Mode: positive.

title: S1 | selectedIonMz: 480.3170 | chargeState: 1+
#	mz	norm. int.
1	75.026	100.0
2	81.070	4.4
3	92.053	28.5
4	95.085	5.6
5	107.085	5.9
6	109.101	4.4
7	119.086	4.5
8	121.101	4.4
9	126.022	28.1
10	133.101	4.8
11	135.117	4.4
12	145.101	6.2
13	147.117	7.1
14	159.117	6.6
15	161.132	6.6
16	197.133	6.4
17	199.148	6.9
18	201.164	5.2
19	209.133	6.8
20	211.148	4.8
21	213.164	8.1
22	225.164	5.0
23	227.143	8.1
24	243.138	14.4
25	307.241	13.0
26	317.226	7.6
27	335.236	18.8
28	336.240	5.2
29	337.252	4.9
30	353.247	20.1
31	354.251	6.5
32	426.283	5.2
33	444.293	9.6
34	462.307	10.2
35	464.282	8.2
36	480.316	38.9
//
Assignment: Ion C27H46NO4S+, likely [M+H]+ of C27H45NO4S; structure open. Class: Steroids and steroid derivatives. Eluted at 255 s.
Candidates for C27H45NO4S [M+H]+, with the chance of each: CSCCNC(=O)CCC(C)C1CCC2C3C(O)CC4CC(O)CCC4(C)C3CC(=O)C12C (in silico), p=0.14; none of these, p=0.86

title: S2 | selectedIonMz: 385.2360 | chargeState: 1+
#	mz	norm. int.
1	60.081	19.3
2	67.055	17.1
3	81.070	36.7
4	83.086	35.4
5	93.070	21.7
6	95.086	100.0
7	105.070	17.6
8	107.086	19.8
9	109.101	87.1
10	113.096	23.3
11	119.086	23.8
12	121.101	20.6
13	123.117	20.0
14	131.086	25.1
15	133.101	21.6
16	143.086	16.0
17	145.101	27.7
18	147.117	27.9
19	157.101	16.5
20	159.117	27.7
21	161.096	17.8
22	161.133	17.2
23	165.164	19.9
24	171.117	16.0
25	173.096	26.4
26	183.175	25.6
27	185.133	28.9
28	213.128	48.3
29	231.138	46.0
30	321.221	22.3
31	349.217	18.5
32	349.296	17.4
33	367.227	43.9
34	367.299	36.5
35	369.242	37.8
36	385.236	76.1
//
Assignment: Composition C24H33O4+; not identified further. Eluted at 268 s.

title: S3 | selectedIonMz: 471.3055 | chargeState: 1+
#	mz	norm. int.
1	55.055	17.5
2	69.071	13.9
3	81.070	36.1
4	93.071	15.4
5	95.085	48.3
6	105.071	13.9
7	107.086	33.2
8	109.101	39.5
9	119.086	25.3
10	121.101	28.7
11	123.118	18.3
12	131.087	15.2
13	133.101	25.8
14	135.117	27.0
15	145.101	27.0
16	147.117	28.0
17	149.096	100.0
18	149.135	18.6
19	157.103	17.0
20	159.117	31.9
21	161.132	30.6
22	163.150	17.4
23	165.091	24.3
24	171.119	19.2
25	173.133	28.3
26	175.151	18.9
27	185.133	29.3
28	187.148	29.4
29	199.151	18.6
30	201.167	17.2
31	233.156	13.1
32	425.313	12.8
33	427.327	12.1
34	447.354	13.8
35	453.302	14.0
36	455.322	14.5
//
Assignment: Best ion formula, uncertain: C27H44NaO5+. This ion alone may not settle the call. Eluted at 276 s.

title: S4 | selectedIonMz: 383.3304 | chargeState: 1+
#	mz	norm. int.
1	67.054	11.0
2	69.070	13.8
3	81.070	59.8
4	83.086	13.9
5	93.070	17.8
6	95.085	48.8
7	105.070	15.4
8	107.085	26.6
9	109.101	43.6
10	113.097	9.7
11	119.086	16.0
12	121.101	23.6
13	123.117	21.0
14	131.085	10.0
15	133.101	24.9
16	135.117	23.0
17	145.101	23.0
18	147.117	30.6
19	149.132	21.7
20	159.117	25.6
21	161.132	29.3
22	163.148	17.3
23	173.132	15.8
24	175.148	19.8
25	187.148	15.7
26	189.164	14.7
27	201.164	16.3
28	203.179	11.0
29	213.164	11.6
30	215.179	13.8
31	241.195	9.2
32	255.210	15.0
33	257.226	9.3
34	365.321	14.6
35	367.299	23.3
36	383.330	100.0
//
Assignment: Assigned ions: 147.117 C11H15+, 109.101 C8H13+, 95.085 C7H11+, 81.070 C6H9+. C27H44O2, seen as [M+H-H2O]+. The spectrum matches 24-oxocholesterol (LMST01010133), CC(C)C(=O)CCC(C)C1CCC2C3CC=C4CC(O)CCC4(C)C3CCC12C (MSI level 2). (Steroids and steroid derivatives). Eluted at 293 s.

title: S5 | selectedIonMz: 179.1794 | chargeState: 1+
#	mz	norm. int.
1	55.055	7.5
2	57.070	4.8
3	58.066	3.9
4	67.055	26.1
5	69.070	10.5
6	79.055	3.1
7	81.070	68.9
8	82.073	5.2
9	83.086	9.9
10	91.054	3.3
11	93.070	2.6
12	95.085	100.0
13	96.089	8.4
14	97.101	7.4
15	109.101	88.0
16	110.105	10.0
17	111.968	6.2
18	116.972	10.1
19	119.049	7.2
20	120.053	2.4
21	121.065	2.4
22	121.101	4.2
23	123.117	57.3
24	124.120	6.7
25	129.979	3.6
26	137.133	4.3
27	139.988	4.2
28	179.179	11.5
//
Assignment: Composition C13H23+; not identified further. Eluted at 316 s.

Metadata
Organism: Mus musculus
Mass spectrometer: Q-Exactive
Preparation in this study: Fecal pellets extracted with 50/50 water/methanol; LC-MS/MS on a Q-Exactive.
Run details: medium: high-fat diet; treatment: room air control; material: feces; extract: 50/50 water/methanol; cage: 4; latitude and longitude as deposited: 32.84 N, 117.26 W; genotype: LDLR knockout; setting: On counter; dose: 8 weeks; time: collection 3
Project: Mouse Fecal Metabolites
